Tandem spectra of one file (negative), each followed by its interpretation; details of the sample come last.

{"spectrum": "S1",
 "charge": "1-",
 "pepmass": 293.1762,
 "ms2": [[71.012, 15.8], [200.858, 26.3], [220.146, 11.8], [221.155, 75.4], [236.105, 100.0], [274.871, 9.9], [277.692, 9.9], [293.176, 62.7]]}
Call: Ion C17H25O4-, likely [M-H]- of C17H26O4; structure open. Retention time: 0.4 min. Collision energy 21.5.
Possible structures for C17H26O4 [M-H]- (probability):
- CC(C)(C)C1=CC(O)(CCC(=O)O)C=C(C(C)(C)C)C1=O 0.36
- CCOC(=O)C1=CC(O)(C(C)(C)C)C(=O)C(C(C)(C)C)=C1 0.04
- (3,5-ditert-butyl-4-hydroxyphenyl) 3-hydroxypropanoate, CC(C)(C)c1cc(OC(=O)CCO)cc(C(C)(C)C)c1O 0.04
- not listed 0.56
Fragment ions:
- 293.176 precursor
- 236.105 C13H16O4-•
- 221.155 C14H21O2- (C3H4O2 lost)
- 220.146 C14H20O2-•

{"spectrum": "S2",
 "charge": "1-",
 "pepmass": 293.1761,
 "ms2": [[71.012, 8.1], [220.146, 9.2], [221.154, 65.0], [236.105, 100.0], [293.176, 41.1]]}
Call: The ion is C17H25O4-. Retention time: 1.1 min. Collision energy 21.5.
Fragment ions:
- 293.176 precursor
- 236.105 C13H16O4-•
- 221.154 C14H21O2- (C3H4O2 lost)

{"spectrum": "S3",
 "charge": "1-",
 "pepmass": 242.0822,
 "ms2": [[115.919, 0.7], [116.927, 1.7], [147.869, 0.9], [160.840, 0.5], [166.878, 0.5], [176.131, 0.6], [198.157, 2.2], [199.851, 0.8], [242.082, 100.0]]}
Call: Unassigned. Retention time: 1.2 min. Collision energy 21.5.

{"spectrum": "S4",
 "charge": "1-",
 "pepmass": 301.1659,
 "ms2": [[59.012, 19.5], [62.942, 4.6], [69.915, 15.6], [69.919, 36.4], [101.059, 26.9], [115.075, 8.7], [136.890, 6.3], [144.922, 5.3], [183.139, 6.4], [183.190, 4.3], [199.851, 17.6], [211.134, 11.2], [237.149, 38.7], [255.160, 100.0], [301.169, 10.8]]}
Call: The ion is C15H25O6-. Retention time: 1.3 min. Collision energy 21.5.
Fragment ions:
- 301.169 precursor
- 255.160 C14H23O4- (CH2O2 lost)
- 237.149 C14H21O3- (CH2O2 + H2O lost)
- 211.134 C12H19O3- (C3H6O3 lost)
- 183.139 C11H19O2-

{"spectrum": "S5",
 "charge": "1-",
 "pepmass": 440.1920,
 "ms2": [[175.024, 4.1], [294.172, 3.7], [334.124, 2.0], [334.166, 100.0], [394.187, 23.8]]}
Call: The ion is C21H30NO9-. Retention time: 1.3 min. Collision energy 21.5.
Fragment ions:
- 394.187 C20H28NO7- (CH2O2 lost)
- 334.166 C18H24NO5-
- 175.024 C6H7O6-

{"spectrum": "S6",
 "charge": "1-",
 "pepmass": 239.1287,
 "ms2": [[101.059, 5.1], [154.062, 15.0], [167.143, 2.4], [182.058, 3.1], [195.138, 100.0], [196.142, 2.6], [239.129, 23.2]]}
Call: Ion C13H19O4-, likely [M-H]- of C13H20O4; structure open. Retention time: 1.3 min. Collision energy 21.5.
Possible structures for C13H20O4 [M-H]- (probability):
- CC(C)CC(=O)C1=C(O)C(CC(C)C)OC1=O 0.07
- CC(C)(C)C(=O)C1(O)OC(=O)C=C1C(C)(C)C (in silico) 0.07
- not listed 0.86
Fragment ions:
- 239.129 precursor
- 195.138 C12H19O2- (CO2 lost)

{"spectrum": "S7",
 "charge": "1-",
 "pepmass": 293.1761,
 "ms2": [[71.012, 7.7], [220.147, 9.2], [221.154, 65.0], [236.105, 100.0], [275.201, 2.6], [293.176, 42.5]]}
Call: The ion is C17H25O4-. Retention time: 1.5 min. Collision energy 21.5.
Fragment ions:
- 293.176 precursor
- 236.105 C13H16O4-•
- 221.154 C14H21O2- (C3H4O2 lost)

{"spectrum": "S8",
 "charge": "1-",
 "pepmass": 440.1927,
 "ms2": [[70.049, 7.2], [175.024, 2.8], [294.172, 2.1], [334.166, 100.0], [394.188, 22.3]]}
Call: The ion is C21H30NO9-. Retention time: 1.5 min. Collision energy 21.5.
Fragment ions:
- 394.188 C20H28NO7- (CH2O2 lost)
- 334.166 C18H24NO5-

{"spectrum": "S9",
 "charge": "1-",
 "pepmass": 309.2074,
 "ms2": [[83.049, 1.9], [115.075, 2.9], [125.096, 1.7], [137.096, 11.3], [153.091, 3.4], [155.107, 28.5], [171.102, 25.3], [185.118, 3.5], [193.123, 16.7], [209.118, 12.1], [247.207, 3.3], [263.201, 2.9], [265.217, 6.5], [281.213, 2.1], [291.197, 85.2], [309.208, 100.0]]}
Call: Ion C18H29O4-, likely [M-H]- of C18H30O4; structure open. Class: Fatty Acyls. Retention time: 1.5 min. Collision energy 21.5.
Fragment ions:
- 309.208 precursor
- 291.197 C18H27O3- (H2O lost)
- 265.217 C17H29O2- (CO2 lost)
- 209.118 C12H17O3-
- 193.123 C12H17O2-
- 185.118 C10H17O3-
- 171.102 C9H15O3-
- 155.107 C9H15O2-

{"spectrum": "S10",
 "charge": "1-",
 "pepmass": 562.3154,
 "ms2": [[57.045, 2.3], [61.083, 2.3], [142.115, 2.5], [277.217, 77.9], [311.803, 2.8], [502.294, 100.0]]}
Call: lysophosphatidylcholine; LPC 18:3; C26H48NO7P; [M+HCOO]-. Retention time: 1.6 min. Collision energy 21.5.
Fragment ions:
- 502.294 C25H45NO7P- (C2H4O2 lost)
- 277.217 C18H29O2-

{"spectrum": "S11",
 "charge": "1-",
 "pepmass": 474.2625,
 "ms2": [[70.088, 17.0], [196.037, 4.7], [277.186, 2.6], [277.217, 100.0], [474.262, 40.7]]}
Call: Level 3: LPE 18:3 | C23H42NO7P | [M-H]-. Double-bond position and branching are not determined. Retention time: 1.6 min. Collision energy 21.5.
Fragment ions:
- 474.262 precursor
- 277.217 C18H29O2-

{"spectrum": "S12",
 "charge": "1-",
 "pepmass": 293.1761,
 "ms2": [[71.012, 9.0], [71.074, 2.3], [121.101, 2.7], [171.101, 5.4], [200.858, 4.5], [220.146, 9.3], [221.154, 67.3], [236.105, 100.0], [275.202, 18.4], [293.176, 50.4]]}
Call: Ion C17H25O4-, likely [M-H]- of C17H26O4; structure open. Retention time: 1.7 min. Collision energy 21.5.
Possible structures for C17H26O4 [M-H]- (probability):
- CC(C)(C)C1=CC(O)(CCC(=O)O)C=C(C(C)(C)C)C1=O 0.36
- CCOC(=O)C1=CC(O)(C(C)(C)C)C(=O)C(C(C)(C)C)=C1 0.04
- (3,5-ditert-butyl-4-hydroxyphenyl) 3-hydroxypropanoate, CC(C)(C)c1cc(OC(=O)CCO)cc(C(C)(C)C)c1O 0.04
- not listed 0.56
Fragment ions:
- 293.176 precursor
- 236.105 C13H16O4-•
- 221.154 C14H21O2- (C3H4O2 lost)

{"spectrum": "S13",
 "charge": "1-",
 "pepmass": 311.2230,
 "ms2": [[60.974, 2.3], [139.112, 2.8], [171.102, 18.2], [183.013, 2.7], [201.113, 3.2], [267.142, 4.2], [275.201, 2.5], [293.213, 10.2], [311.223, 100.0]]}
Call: Ion C18H31O4-, likely [M-H]- of C18H32O4; structure open. Retention time: 1.7 min. Collision energy 21.5.
Fragment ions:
- 311.223 precursor
- 293.213 C18H29O3- (H2O lost)
- 275.201 C18H27O2- (2 H2O lost)
- 201.113 C10H17O4-
- 171.102 C9H15O3-

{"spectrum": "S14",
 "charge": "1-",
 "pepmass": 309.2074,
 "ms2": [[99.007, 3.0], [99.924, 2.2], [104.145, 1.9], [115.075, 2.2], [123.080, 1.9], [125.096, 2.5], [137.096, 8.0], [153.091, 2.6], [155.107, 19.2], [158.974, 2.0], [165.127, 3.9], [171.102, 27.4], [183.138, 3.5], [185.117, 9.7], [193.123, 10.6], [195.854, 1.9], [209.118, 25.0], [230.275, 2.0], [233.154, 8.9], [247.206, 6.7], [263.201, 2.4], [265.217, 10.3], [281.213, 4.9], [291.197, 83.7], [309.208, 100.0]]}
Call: Ion C18H29O4-, likely [M-H]- of C18H30O4; structure open. Class: Fatty Acyls. Retention time: 1.7 min. Collision energy 21.5.
Fragment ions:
- 309.208 precursor
- 291.197 C18H27O3- (H2O lost)
- 281.213 C17H29O3- (CO lost)
- 265.217 C17H29O2- (CO2 lost)
- 247.206 C17H27O- (CH2O3 lost)
- 233.154 C15H21O2- (C3H8O2 lost)
- 209.118 C12H17O3-
- 193.123 C12H17O2-
- 171.102 C9H15O3-
- 155.107 C9H15O2-

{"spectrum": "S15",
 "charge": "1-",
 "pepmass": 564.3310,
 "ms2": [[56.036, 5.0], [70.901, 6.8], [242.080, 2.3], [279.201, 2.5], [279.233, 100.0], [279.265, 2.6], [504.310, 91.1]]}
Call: LPC 18:2, C26H50NO7P, [M+HCOO]-; lysophosphatidylcholine by its class-specific fragments. Retention time: 1.9 min. Collision energy 21.5.
Fragment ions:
- 504.310 C25H47NO7P- (C2H4O2 lost)
- 279.233 C18H31O2-

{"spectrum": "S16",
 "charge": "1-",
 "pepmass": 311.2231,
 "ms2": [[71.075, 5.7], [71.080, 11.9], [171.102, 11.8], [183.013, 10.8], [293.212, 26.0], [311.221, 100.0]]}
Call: Ion C18H31O4-, likely [M-H]- of C18H32O4; structure open. Class: Fatty Acyls. Retention time: 1.9 min. Collision energy 21.5.
Fragment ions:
- 311.221 precursor
- 293.212 C18H29O3- (H2O lost)
- 171.102 C9H15O3-

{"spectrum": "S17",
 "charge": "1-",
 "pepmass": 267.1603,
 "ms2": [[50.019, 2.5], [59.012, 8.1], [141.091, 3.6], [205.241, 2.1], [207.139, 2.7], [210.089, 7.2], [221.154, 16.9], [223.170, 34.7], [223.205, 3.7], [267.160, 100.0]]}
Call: The ion is C15H23O4-. Retention time: 1.9 min. Collision energy 21.5.
Fragment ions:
- 267.160 precursor
- 223.170 C14H23O2- (CO2 lost)
- 221.154 C14H21O2- (CH2O2 lost)
- 210.089 C11H14O4-•
- 207.139 C13H19O2- (C2H4O2 lost)

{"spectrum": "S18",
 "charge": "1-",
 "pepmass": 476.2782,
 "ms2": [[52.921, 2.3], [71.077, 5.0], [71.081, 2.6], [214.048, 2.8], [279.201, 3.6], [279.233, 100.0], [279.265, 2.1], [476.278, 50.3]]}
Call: [M-H]- of LPE 18:2, C23H44NO7P (rule-based lipid annotation). Retention time: 1.9 min. Collision energy 21.5.
Fragment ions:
- 476.278 precursor
- 279.233 C18H31O2-

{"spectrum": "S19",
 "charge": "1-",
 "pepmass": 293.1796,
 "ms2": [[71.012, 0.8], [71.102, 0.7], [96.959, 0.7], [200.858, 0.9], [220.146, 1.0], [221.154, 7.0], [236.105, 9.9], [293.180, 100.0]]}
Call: [M-H]- of Myristyl sulfate (C14H30O4S); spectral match. C(C)CCCCCCCCCCCCOS(=O)(=O)O The spectrum does not place double bonds or branches. Class: Organic sulfuric acids and derivatives. Retention time: 2.0 min. Collision energy 21.5.
Fragment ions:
- 293.180 precursor
- 221.154 C14H21O2- (H8O2S lost)
- 96.959 HO4S-

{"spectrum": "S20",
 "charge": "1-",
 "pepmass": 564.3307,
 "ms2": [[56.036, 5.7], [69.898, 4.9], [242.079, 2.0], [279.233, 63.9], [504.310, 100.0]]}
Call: [M+HCOO]- of LPC 18:2, C26H50NO7P (rule-based lipid annotation). Retention time: 2.0 min. Collision energy 21.5.
Fragment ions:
- 504.310 C25H47NO7P- (C2H4O2 lost)
- 279.233 C18H31O2-

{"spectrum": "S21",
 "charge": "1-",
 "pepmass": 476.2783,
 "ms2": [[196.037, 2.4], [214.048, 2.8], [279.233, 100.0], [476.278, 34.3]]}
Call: Ion C23H43NO7P-, likely [M-H]- of C23H44NO7P; structure open. Class: Glycerophospholipids. Retention time: 2.1 min. Collision energy 21.5.
Fragment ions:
- 476.278 precursor
- 279.233 C18H31O2-

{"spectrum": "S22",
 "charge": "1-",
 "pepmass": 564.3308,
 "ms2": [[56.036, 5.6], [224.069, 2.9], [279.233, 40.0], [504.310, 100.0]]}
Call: Fragments are those of a lysophosphatidylcholine. Mass fits LPC 18:2, C26H50NO7P, as [M+HCOO]-. Retention time: 2.4 min. Collision energy 21.5.
Fragment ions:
- 504.310 C25H47NO7P- (C2H4O2 lost)
- 279.233 C18H31O2-

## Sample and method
Sample origin: Solanum lycopersicum
Acquired on: Thermo Q Exactive Plus Orbitrap
Study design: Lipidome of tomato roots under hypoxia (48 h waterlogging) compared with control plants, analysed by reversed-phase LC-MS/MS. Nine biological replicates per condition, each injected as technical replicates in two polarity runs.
Run details: extract: isopropanol/chloroform/methanol lipid extraction; strain: Moneymaker; material: roots; treatment: hypoxia (48 h waterlogging); method: C30 reversed phase, negative mode
Study: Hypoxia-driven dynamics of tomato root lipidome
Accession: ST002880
